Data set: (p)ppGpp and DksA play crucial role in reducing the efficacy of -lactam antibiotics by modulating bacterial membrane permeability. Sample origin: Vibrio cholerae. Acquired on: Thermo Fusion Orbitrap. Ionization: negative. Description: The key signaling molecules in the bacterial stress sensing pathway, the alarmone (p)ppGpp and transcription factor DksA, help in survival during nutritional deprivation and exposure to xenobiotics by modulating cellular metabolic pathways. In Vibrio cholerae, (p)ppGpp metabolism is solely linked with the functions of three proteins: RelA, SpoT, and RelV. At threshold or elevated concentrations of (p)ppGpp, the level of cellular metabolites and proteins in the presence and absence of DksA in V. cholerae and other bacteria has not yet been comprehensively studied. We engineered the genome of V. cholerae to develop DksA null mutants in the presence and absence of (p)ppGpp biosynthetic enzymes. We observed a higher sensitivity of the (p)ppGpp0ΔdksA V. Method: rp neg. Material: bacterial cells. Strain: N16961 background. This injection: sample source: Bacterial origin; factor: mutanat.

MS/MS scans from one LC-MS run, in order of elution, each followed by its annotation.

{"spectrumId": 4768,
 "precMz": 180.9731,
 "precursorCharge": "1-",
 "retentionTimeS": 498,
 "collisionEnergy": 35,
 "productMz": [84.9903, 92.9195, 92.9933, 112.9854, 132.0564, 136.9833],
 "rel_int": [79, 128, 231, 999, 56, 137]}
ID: Composition C3HF3NaO4-; not identified further. Likely class: Carboxylic acids and derivatives. Another ion of the same compound would help confirm this. (p = 0.92).
Peaks:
- 84.9903 CF3O- (C2HNaO3 lost)
- 112.9854 C2F3O2- (CHNaO2 lost)
- 136.9833 C2HF3NaO2- (CO2 lost)

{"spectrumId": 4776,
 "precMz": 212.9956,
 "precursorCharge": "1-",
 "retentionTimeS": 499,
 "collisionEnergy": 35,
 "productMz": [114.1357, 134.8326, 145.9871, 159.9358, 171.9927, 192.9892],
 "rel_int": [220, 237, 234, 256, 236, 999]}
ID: Not annotated.

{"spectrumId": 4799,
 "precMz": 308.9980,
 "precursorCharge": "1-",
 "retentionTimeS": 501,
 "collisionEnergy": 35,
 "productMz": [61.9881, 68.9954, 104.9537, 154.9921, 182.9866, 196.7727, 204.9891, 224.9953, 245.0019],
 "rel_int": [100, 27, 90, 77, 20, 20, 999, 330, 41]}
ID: Composition C7H5F7NaO4-; not identified further. Another ion of the same compound would help confirm this. (p = 0.98).
Peaks:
- 224.9953 C6H3F5NaO2- (CH2F2O2 lost)
- 245.0019 C6H4F6NaO2- (CHFO2 lost)

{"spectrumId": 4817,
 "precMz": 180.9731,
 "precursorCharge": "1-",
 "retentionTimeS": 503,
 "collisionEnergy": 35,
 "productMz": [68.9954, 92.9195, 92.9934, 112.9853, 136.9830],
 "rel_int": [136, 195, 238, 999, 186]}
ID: Composition C3HF3NaO4-; not identified further. Another ion of the same compound would help confirm this. (p = 0.92).
Peaks:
- 68.9954 CF3-
- 112.9853 C2F3O2- (CHNaO2 lost)
- 136.9830 C2HF3NaO2- (CO2 lost)

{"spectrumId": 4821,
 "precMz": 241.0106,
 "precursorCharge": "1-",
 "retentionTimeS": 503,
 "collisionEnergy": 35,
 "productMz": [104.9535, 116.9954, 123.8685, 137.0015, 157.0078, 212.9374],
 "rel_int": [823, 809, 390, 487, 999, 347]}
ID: Composition C6H4F7O2-; not identified further. (p = 1.00).
Peaks:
- 116.9954 C5F3-
- 137.0015 C5HF4-
- 157.0078 C5H2F5- (CH2F2O2 lost)

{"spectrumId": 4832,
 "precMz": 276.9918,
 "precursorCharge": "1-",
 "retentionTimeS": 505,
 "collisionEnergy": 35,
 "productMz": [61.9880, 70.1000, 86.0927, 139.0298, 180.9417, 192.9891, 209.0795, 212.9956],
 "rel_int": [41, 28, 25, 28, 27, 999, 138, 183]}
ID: Composition C6H4F6NaO4-; not identified further. Another ion of the same compound would help confirm this. (p = 0.93).
Peaks:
- 192.9891 C5H2F4NaO2- (CH2F2O2 lost)
- 212.9956 C5H3F5NaO2- (CHFO2 lost)

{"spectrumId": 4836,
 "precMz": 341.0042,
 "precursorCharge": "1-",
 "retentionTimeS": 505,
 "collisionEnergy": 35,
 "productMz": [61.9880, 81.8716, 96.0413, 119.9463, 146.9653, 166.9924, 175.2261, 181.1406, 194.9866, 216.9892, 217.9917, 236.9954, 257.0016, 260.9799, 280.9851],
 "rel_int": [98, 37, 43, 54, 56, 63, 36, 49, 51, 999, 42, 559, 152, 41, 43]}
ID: Not annotated.

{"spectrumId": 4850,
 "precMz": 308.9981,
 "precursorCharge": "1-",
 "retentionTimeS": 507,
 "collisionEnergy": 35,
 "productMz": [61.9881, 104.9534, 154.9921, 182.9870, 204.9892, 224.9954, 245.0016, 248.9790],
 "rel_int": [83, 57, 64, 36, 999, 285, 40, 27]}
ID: C7H5F7NaO4-; most likely C6H5F7O2 as [M-H+HCOONa]-. No structure assigned. Another ion of the same compound would help confirm this. (p = 0.91).
Peaks:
- 224.9954 C6H3F5NaO2- (CH2F2O2 lost)
